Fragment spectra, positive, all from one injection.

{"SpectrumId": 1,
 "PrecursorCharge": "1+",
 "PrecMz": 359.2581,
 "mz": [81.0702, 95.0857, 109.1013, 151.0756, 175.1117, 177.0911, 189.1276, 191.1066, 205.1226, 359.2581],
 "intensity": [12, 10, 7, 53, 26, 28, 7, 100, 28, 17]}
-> Composition C23H35O3+; not identified further. Estimated probability 1.00. Retention 6.8 min.
Fragment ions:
- 359.2581 = C23H35O3+ precursor
- 205.1226 = C13H17O2+
- 191.1066 = C12H15O2+
- 189.1276 = C13H17O+
- 177.0911 = C11H13O2+
- 175.1117 = C12H15O+
- 151.0756 = C9H11O2+
- 109.1013 = C8H13+
- 95.0857 = C7H11+
- 81.0702 = C6H9+

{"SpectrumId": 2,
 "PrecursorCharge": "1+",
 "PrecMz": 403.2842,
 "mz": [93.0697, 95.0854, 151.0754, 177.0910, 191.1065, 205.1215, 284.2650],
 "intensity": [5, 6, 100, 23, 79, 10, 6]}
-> Composition C25H39O4+; not identified further. Estimated probability 1.00. Retention 6.5 min.
Fragment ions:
- 205.1215 = C13H17O2+
- 191.1065 = C12H15O2+
- 177.0910 = C11H13O2+
- 151.0754 = C9H11O2+
- 95.0854 = C7H11+
- 93.0697 = C7H9+

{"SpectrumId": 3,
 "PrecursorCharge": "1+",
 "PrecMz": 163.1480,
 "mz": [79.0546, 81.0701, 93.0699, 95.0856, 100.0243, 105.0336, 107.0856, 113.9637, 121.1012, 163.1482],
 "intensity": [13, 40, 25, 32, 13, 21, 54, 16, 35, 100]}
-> Composition C12H19+; not identified further. Estimated probability 0.99. Retention 6.7 min.
Fragment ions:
- 163.1482 = C12H19+ precursor
- 121.1012 = C9H13+ (C3H6 lost)
- 107.0856 = C8H11+ (C4H8 lost)
- 95.0856 = C7H11+ (C5H8 lost)
- 93.0699 = C7H9+ (C5H10 lost)
- 81.0701 = C6H9+ (C6H10 lost)
- 79.0546 = C6H7+ (C6H12 lost)

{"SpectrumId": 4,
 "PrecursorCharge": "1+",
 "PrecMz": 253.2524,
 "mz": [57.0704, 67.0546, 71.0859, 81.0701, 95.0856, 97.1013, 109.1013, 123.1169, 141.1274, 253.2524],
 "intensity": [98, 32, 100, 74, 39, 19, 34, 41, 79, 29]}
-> Composition C17H33O+; not identified further. Class: Fatty Acyls. Estimated probability 1.00. Retention 7.2 min.
Fragment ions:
- 253.2524 = C17H33O+ precursor
- 141.1274 = C9H17O+
- 123.1169 = C9H15+
- 109.1013 = C8H13+
- 97.1013 = C7H13+
- 95.0856 = C7H11+
- 81.0701 = C6H9+
- 71.0859 = C5H11+
- 67.0546 = C5H7+
- 57.0704 = C4H9+

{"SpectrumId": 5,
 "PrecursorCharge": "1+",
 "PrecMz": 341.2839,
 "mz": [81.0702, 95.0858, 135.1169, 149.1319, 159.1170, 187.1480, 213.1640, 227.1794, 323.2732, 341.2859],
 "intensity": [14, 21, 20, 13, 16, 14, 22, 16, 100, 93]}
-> Composition C24H37O+; not identified further. Class: Steroids and steroid derivatives. Estimated probability 1.00. Retention 6.6 min.
Fragment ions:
- 341.2859 = C24H37O+ precursor
- 323.2732 = C24H35+ (H2O lost)
- 227.1794 = C17H23+
- 213.1640 = C16H21+
- 187.1480 = C14H19+
- 159.1170 = C12H15+
- 149.1319 = C11H17+
- 135.1169 = C10H15+
- 95.0858 = C7H11+
- 81.0702 = C6H9+
Candidates, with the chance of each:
- 0.04 CC(CCC=O)C1CCC2C3CCC4CC(O)CCC4(C)C3=CCC12C as [M+H-H2O]+
- 0.03 CC(=O)CCCC1CCC2C3CC=C4CC(O)CCC4(C)C3CCC12C as [M+H-H2O]+
- 0.03 Lithocholic acid, CC(CCC(=O)O)C1CCC2C3CCC4CC(O)CCC4(C)C3CCC12C as [M+H-2H2O]+
- 0.90 not listed

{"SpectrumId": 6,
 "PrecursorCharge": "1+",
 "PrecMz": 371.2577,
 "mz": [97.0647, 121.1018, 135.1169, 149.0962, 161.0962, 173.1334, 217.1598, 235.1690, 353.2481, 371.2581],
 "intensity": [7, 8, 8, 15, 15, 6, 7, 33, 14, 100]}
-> Composition C24H35O3+; not identified further. Class: Steroids and steroid derivatives. Estimated probability 1.00. Retention 6.2 min.
Fragment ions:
- 371.2581 = C24H35O3+ precursor
- 353.2481 = C24H33O2+ (H2O lost)
- 235.1690 = C15H23O2+
- 217.1598 = C15H21O+
- 173.1334 = C13H17+
- 161.0962 = C11H13O+
- 149.0962 = C10H13O+
- 135.1169 = C10H15+
- 121.1018 = C9H13+
- 97.0647 = C6H9O+

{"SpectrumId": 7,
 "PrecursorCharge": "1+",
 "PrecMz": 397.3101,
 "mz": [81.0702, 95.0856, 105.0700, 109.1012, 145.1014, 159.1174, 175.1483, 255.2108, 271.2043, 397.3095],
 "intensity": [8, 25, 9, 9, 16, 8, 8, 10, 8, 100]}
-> Composition C27H41O2+; not identified further. Class: Steroids and steroid derivatives. Estimated probability 1.00. Retention 6.9 min.
Fragment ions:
- 397.3095 = C27H41O2+ precursor
- 255.2108 = C19H27+
- 175.1483 = C13H19+
- 159.1174 = C12H15+
- 145.1014 = C11H13+
- 109.1012 = C8H13+
- 105.0700 = C8H9+
- 95.0856 = C7H11+
- 81.0702 = C6H9+

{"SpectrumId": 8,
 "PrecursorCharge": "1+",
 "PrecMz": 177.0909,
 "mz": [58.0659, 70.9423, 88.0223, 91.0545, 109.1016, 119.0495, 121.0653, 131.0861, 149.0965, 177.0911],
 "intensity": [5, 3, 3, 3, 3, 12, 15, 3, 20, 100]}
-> Composition C11H13O2+; not identified further. Estimated probability 1.00. Retention 7.1 min.
Fragment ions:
- 177.0911 = C11H13O2+ precursor
- 149.0965 = C10H13O+ (CO lost)
- 131.0861 = C10H11+ (CH2O2 lost)
- 121.0653 = C8H9O+ (C3H4O lost)
- 119.0495 = C8H7O+ (C3H6O lost)
- 91.0545 = C7H7+ (C4H6O2 lost)

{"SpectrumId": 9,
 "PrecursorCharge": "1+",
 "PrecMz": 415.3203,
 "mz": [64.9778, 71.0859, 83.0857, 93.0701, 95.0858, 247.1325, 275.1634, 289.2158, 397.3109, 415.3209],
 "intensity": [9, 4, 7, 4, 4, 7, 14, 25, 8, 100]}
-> Composition C27H43O3+; not identified further. Estimated probability 0.99. Retention 7.2 min.
Fragment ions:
- 415.3209 = C27H43O3+ precursor
- 397.3109 = C27H41O2+ (H2O lost)
- 289.2158 = C19H29O2+
- 275.1634 = C17H23O3+
- 247.1325 = C15H19O3+
- 95.0858 = C7H11+
- 93.0701 = C7H9+
- 83.0857 = C6H11+
- 71.0859 = C5H11+
Candidates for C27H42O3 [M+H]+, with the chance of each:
- 0.06 CCCCCCC(C)(C)c1cc2c(c3c1CCCO3)C1CC(O)CCC1C(C)(C)O2
- 0.06 CCCCCCC(C)(C)c1cc(OC(C)C)c2c(c1)OC(C)(C)C1CCC(=O)CC21
- 0.05 C=C(CCC(C)C1CCC2=C3OC(=O)C4CC(O)CCC4(C)C3CCC21C)C(C)C
- 0.83 not listed

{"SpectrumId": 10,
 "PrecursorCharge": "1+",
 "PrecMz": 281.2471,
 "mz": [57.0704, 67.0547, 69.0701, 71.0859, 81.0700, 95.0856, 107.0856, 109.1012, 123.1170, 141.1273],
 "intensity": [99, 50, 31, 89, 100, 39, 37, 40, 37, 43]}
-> Composition C18H33O2+; not identified further. Class: Fatty Acyls. Estimated probability 1.00. Retention 7.1 min.
Fragment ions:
- 141.1273 = C9H17O+
- 123.1170 = C9H15+
- 109.1012 = C8H13+
- 107.0856 = C8H11+
- 95.0856 = C7H11+
- 81.0700 = C6H9+
- 71.0859 = C5H11+
- 69.0701 = C5H9+
- 67.0547 = C5H7+
- 57.0704 = C4H9+

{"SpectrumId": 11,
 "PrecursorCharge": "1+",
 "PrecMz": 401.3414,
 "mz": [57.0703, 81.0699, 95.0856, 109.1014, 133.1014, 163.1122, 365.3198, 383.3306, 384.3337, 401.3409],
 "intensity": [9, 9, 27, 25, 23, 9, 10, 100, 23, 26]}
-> Composition C27H45O2+; not identified further. Class: Steroids and steroid derivatives. Estimated probability 1.00. Retention 6.9 min.
Fragment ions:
- 401.3409 = C27H45O2+ precursor
- 383.3306 = C27H43O+ (H2O lost)
- 365.3198 = C27H41+ (2 H2O lost)
- 163.1122 = C11H15O+
- 133.1014 = C10H13+
- 109.1014 = C8H13+
- 95.0856 = C7H11+
- 81.0699 = C6H9+
- 57.0703 = C4H9+

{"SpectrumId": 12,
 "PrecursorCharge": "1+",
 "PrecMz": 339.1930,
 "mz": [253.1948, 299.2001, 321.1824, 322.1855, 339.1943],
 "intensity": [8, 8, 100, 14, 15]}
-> Ion C20H28NaO3+, likely [M+Na]+ of C20H28O3; structure open. Estimated probability 0.92. Retention 5.9 min.
Fragment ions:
- 339.1943 = C20H28NaO3+ precursor
- 321.1824 = C20H26NaO2+ (H2O lost)
- 299.2001 = C20H27O2+ (HNaO lost)
- 253.1948 = C19H25+ (CH3NaO3 lost)
Candidates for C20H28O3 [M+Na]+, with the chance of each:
- 0.47 CC(C)(O)c1ccc2c(c1)CCC1C(C)(C(=O)O)CCCC21C
- 0.10 CC(C)c1ccc2c(c1)C(O)CC1C(C)(C(=O)O)CCCC21C
- 0.43 not listed

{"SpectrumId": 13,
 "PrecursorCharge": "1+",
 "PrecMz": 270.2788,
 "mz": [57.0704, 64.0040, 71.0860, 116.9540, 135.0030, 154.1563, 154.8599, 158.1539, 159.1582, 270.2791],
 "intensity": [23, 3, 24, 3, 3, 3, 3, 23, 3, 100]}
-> Ion C17H36NO+, likely [M+H]+ of C17H35NO; structure open. Estimated probability 0.95. Retention 7.9 min.
Fragment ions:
- 270.2791 = C17H36NO+ precursor
- 158.1539 = C9H20NO+
- 71.0860 = C5H11+
- 57.0704 = C4H9+
Candidates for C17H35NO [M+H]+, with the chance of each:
- 0.24 N,N-bis(2-ethylhexyl)formamide, CCCCC(CC)CN(C=O)CC(CC)CCCC
- 0.06 N-octylnonanamide, CCCCCCCCNC(=O)CCCCCCCC
- 0.04 N,N-dioctylformamide, CCCCCCCCN(C=O)CCCCCCCC
- 0.66 not listed

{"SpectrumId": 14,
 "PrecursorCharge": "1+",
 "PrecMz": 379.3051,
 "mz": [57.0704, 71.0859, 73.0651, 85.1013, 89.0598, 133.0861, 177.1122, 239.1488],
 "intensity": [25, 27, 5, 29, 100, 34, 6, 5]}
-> Composition C20H43O6+; not identified further. Class: Organooxygen compounds. Estimated probability 1.00. Retention 6.3 min.
Fragment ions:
- 239.1488 = C10H23O6+
- 177.1122 = C8H17O4+
- 133.0861 = C6H13O3+
- 89.0598 = C4H9O2+
- 85.1013 = C6H13+
- 73.0651 = C4H9O+
- 71.0859 = C5H11+
- 57.0704 = C4H9+

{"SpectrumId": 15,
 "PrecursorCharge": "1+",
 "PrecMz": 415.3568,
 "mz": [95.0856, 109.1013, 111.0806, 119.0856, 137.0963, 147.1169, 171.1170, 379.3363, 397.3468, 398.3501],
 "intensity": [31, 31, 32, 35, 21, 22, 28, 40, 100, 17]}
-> Ion C28H47O2+, likely [M+H]+ of C28H46O2; structure open. Class: Steroids and steroid derivatives. Estimated probability 0.88. Retention 7.4 min.
Fragment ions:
- 397.3468 = C28H45O+ (H2O lost)
- 379.3363 = C28H43+ (2 H2O lost)
- 171.1170 = C13H15+
- 147.1169 = C11H15+
- 137.0963 = C9H13O+
- 119.0856 = C9H11+
- 111.0806 = C7H11O+
- 109.1013 = C8H13+
- 95.0856 = C7H11+

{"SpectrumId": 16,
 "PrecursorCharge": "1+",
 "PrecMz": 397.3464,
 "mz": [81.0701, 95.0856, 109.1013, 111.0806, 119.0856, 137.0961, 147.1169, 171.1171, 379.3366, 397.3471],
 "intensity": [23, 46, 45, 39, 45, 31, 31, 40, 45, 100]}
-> Composition C28H45O+; not identified further. Class: Steroids and steroid derivatives. Estimated probability 1.00. Retention 7.4 min.
Fragment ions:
- 397.3471 = C28H45O+ precursor
- 379.3366 = C28H43+ (H2O lost)
- 171.1171 = C13H15+
- 147.1169 = C11H15+
- 137.0961 = C9H13O+
- 119.0856 = C9H11+
- 111.0806 = C7H11O+
- 109.1013 = C8H13+
- 95.0856 = C7H11+
- 81.0701 = C6H9+

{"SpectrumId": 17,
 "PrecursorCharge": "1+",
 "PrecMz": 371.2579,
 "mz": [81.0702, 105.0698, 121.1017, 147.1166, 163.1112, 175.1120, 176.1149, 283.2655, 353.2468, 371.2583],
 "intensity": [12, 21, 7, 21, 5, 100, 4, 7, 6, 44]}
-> Composition C24H35O3+; not identified further. Estimated probability 1.00. Retention 6.9 min.
Fragment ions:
- 371.2583 = C24H35O3+ precursor
- 353.2468 = C24H33O2+ (H2O lost)
- 175.1120 = C12H15O+
- 163.1112 = C11H15O+
- 147.1166 = C11H15+
- 121.1017 = C9H13+
- 105.0698 = C8H9+
- 81.0702 = C6H9+

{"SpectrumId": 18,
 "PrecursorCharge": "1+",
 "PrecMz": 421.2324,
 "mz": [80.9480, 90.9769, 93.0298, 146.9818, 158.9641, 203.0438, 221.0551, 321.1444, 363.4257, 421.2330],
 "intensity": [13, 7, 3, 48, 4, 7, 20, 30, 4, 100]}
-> Ion C18H39NaO7P+, likely [M+Na]+ of C18H39O7P; structure open. Class: Organic phosphoric acids and derivatives. Estimated probability 0.97. Retention 6.5 min.
Fragment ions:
- 421.2330 = C18H39NaO7P+ precursor
- 321.1444 = C12H27NaO6P+
- 221.0551 = C6H15NaO5P+
- 203.0438 = C6H13NaO4P+
- 146.9818 = C2H5NaO4P+
Candidates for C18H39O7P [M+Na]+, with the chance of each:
- 0.17 Tri(butoxyethyl)phosphate, CCCCOCCOP(=O)(OCCOCCCC)OCCOCCCC
- 0.83 not listed

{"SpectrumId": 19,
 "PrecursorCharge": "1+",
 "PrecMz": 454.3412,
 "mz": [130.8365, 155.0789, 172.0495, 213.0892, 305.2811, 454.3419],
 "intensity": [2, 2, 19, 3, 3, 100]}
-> Not annotated. Retention 8.6 min.

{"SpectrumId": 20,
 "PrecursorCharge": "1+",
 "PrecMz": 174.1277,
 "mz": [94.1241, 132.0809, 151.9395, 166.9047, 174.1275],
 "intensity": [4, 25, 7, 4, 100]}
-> Ion C12H16N+, likely [M+H]+ of C12H15N; structure open. Estimated probability 0.95. Retention 8.3 min.
Fragment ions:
- 174.1275 = C12H16N+ precursor
- 132.0809 = C9H10N+ (C3H6 lost)

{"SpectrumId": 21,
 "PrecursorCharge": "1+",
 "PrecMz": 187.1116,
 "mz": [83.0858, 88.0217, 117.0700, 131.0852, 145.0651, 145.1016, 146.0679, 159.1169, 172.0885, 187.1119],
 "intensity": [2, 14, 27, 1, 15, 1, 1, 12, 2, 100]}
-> Composition C13H15O+; not identified further. Estimated probability 0.99. Retention 6.1 min.
Fragment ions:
- 187.1119 = C13H15O+ precursor
- 159.1169 = C12H15+ (CO lost)
- 145.1016 = C11H13+ (C2H2O lost)
- 145.0651 = C10H9O+ (C3H6 lost)
- 131.0852 = C10H11+ (C3H4O lost)
- 117.0700 = C9H9+ (C4H6O lost)
- 83.0858 = C6H11+

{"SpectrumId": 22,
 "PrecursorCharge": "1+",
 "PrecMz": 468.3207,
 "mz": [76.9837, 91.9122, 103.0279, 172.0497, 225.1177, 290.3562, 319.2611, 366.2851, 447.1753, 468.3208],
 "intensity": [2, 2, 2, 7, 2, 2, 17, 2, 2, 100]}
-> No confident match or formula. Retention 8.2 min.

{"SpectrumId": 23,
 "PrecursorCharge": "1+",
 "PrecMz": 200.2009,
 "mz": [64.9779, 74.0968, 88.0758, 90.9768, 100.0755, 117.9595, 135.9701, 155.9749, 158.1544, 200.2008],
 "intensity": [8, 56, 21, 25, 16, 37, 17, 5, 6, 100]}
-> Ion C12H26NO+, likely [M+H]+ of C12H25NO; structure open. Estimated probability 0.96. Retention 6.0 min.
Fragment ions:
- 200.2008 = C12H26NO+ precursor
- 158.1544 = C9H20NO+ (C3H6 lost)
- 100.0755 = C5H10NO+
- 88.0758 = C4H10NO+
- 74.0968 = C4H12N+
Candidates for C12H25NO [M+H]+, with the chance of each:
- 0.34 N,N-diethyloctanamide, CCCCCCCC(=O)N(CC)CC
- 0.08 N-methyl-N-propyloctanamide, CCCCCCCC(=O)N(C)CCC
- 0.03 Dodecanamide, CCCCCCCCCCCC(N)=O
- 0.55 not listed

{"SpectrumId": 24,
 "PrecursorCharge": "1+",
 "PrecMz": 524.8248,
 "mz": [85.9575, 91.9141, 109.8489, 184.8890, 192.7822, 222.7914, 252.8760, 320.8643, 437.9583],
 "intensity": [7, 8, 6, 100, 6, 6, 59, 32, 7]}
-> No confident match or formula. Retention 8.8 min.

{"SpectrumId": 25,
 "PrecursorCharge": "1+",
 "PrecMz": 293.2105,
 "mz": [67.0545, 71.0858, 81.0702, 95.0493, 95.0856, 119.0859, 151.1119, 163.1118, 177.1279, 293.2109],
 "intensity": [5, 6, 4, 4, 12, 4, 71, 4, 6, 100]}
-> Composition C18H29O3+; not identified further. Estimated probability 1.00. Retention 6.0 min.
Fragment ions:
- 293.2109 = C18H29O3+ precursor
- 177.1279 = C12H17O+
- 163.1118 = C11H15O+
- 151.1119 = C10H15O+
- 119.0859 = C9H11+
- 95.0856 = C7H11+
- 95.0493 = C6H7O+
- 81.0702 = C6H9+
- 71.0858 = C5H11+
- 67.0545 = C5H7+

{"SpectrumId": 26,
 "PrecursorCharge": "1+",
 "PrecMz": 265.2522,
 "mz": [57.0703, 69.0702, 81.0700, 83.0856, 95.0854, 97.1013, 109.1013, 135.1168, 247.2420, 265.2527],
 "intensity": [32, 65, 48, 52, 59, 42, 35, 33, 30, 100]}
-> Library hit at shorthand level: FA 18:1 | C18H34O2 | [M+H-H2O]+. Belongs to fatty acid. Retention 6.9 min.
Fragment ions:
- 265.2527 = C18H33O+ precursor
- 247.2420 = C18H31+ (H2O lost)
- 135.1168 = C10H15+
- 109.1013 = C8H13+
- 97.1013 = C7H13+
- 95.0854 = C7H11+
- 83.0856 = C6H11+
- 81.0700 = C6H9+
- 69.0702 = C5H9+
- 57.0703 = C4H9+

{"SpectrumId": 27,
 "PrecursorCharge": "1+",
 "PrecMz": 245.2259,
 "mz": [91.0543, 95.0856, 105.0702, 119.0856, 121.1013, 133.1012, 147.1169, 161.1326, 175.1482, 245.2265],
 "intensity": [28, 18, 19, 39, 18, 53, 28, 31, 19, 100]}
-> Composition C18H29+; not identified further. Estimated probability 1.00. Retention 7.2 min.
Fragment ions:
- 245.2265 = C18H29+ precursor
- 175.1482 = C13H19+ (C5H10 lost)
- 161.1326 = C12H17+ (C6H12 lost)
- 147.1169 = C11H15+ (C7H14 lost)
- 133.1012 = C10H13+
- 121.1013 = C9H13+
- 119.0856 = C9H11+
- 105.0702 = C8H9+
- 95.0856 = C7H11+
- 91.0543 = C7H7+

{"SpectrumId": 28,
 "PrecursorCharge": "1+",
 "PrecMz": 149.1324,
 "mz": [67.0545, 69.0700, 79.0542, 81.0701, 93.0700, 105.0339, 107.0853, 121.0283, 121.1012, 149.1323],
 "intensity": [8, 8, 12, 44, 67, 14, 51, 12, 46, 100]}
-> Composition C11H17+; not identified further. Estimated probability 1.00. Retention 6.6 min.
Fragment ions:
- 149.1323 = C11H17+ precursor
- 121.1012 = C9H13+ (C2H4 lost)
- 107.0853 = C8H11+ (C3H6 lost)
- 93.0700 = C7H9+ (C4H8 lost)
- 81.0701 = C6H9+ (C5H8 lost)
- 79.0542 = C6H7+ (C5H10 lost)
- 69.0700 = C5H9+ (C6H8 lost)
- 67.0545 = C5H7+ (C6H10 lost)

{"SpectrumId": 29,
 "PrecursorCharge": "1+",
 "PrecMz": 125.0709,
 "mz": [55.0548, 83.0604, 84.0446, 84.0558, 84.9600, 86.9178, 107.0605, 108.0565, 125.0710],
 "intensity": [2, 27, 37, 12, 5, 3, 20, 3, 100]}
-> Composition C6H9N2O+; not identified further. Estimated probability 1.00. Retention 8.4 min.
Fragment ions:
- 125.0710 = C6H9N2O+ precursor
- 107.0605 = C6H7N2+ (H2O lost)
- 84.0446 = C4H6NO+ (C2H3N lost)
- 83.0604 = C4H7N2+ (C2H2O lost)
- 55.0548 = C4H7+ (C2H2N2O lost)

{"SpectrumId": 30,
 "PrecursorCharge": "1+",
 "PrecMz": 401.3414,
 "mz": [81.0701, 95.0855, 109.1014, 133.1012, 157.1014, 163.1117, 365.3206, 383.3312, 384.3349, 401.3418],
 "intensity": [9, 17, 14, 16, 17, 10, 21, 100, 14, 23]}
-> Composition C27H45O2+; not identified further. Class: Steroids and steroid derivatives. Estimated probability 1.00. Retention 8.4 min.
Fragment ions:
- 401.3418 = C27H45O2+ precursor
- 383.3312 = C27H43O+ (H2O lost)
- 365.3206 = C27H41+ (2 H2O lost)
- 163.1117 = C11H15O+
- 157.1014 = C12H13+
- 133.1012 = C10H13+
- 109.1014 = C8H13+
- 95.0855 = C7H11+
- 81.0701 = C6H9+

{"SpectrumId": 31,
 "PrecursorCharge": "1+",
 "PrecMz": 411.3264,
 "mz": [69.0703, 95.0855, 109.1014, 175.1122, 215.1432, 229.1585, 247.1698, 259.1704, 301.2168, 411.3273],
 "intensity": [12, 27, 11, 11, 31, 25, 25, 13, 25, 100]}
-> Composition C28H43O2+; not identified further. Estimated probability 0.99. Retention 7.3 min.
Fragment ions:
- 411.3273 = C28H43O2+ precursor
- 301.2168 = C20H29O2+
- 259.1704 = C17H23O2+
- 247.1698 = C16H23O2+
- 229.1585 = C16H21O+
- 215.1432 = C15H19O+
- 175.1122 = C12H15O+
- 109.1014 = C8H13+
- 95.0855 = C7H11+
- 69.0703 = C5H9+

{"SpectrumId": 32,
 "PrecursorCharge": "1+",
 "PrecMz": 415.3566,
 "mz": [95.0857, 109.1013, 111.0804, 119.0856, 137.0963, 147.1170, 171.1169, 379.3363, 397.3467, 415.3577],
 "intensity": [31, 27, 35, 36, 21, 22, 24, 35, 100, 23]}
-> Ion C28H47O2+, likely [M+H]+ of C28H46O2; structure open. Class: Steroids and steroid derivatives. Estimated probability 0.88. Retention 8.8 min.
Fragment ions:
- 415.3577 = C28H47O2+ precursor
- 397.3467 = C28H45O+ (H2O lost)
- 379.3363 = C28H43+ (2 H2O lost)
- 171.1169 = C13H15+
- 147.1170 = C11H15+
- 137.0963 = C9H13O+
- 119.0856 = C9H11+
- 111.0804 = C7H11O+
- 109.1013 = C8H13+
- 95.0857 = C7H11+

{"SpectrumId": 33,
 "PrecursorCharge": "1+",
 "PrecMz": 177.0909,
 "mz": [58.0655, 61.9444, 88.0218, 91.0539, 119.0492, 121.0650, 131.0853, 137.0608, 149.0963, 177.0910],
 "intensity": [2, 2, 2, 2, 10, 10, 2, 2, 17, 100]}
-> Composition C11H13O2+; not identified further. Estimated probability 1.00. Retention 8.0 min.
Fragment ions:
- 177.0910 = C11H13O2+ precursor
- 149.0963 = C10H13O+ (CO lost)
- 131.0853 = C10H11+ (CH2O2 lost)
- 121.0650 = C8H9O+ (C3H4O lost)
- 119.0492 = C8H7O+ (C3H6O lost)
- 91.0539 = C7H7+ (C4H6O2 lost)

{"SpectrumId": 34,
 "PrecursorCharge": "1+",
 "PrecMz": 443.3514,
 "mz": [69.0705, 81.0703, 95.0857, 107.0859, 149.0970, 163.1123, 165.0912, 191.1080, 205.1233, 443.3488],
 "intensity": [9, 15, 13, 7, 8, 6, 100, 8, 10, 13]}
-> Composition C29H47O3+; not identified further. Class: Prenol lipids. Estimated probability 1.00. Retention 7.1 min.
Fragment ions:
- 443.3488 = C29H47O3+ precursor
- 205.1233 = C13H17O2+
- 165.0912 = C10H13O2+
- 163.1123 = C11H15O+
- 149.0970 = C10H13O+
- 107.0859 = C8H11+
- 95.0857 = C7H11+
- 81.0703 = C6H9+
- 69.0705 = C5H9+

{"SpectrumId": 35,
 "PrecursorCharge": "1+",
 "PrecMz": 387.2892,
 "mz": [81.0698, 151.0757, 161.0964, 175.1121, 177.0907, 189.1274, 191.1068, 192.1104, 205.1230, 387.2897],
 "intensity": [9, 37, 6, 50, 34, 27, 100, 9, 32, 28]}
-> Tentative composition C25H39O3+. Estimated probability 0.89. Retention 7.4 min.
Fragment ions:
- 387.2897 = C25H39O3+ precursor
- 205.1230 = C13H17O2+
- 191.1068 = C12H15O2+
- 189.1274 = C13H17O+
- 177.0907 = C11H13O2+
- 175.1121 = C12H15O+
- 161.0964 = C11H13O+
- 151.0757 = C9H11O2+
- 81.0698 = C6H9+

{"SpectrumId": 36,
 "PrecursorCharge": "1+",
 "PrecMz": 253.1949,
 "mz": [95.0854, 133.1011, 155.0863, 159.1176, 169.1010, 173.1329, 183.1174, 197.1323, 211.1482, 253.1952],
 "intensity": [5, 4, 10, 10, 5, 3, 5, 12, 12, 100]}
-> Composition C19H25+; not identified further. Estimated probability 1.00. Retention 6.3 min.
Fragment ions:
- 253.1952 = C19H25+ precursor
- 211.1482 = C16H19+ (C3H6 lost)
- 197.1323 = C15H17+ (C4H8 lost)
- 183.1174 = C14H15+ (C5H10 lost)
- 173.1329 = C13H17+ (C6H8 lost)
- 169.1010 = C13H13+ (C6H12 lost)
- 159.1176 = C12H15+ (C7H10 lost)
- 155.0863 = C12H11+ (C7H14 lost)
- 133.1011 = C10H13+
- 95.0854 = C7H11+

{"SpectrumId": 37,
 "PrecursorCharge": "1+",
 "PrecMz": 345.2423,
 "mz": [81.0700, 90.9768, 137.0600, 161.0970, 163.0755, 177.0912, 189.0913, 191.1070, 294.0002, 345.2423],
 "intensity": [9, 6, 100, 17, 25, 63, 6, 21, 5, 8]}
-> Composition C22H33O3+; not identified further. Estimated probability 1.00. Retention 6.5 min.
Fragment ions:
- 345.2423 = C22H33O3+ precursor
- 191.1070 = C12H15O2+
- 189.0913 = C12H13O2+
- 177.0912 = C11H13O2+
- 163.0755 = C10H11O2+
- 161.0970 = C11H13O+
- 137.0600 = C8H9O2+
- 81.0700 = C6H9+

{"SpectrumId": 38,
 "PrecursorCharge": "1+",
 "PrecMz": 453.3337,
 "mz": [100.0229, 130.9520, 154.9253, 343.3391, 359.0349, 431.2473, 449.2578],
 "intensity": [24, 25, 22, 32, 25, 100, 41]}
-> No confident match or formula. Retention 6.9 min.

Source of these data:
Sample origin: Rattus norvegicus
Mass spectrometer: Q Exactive
Preparation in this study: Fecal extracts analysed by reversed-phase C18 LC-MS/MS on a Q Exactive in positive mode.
Material: feces
Treatment: control diet
Setting: chronic disruption of rhythms
Study: ONR Primary - Rat - fecal
Keywords: ONR, Stool, metabolomics, sleep, GNPS
Repository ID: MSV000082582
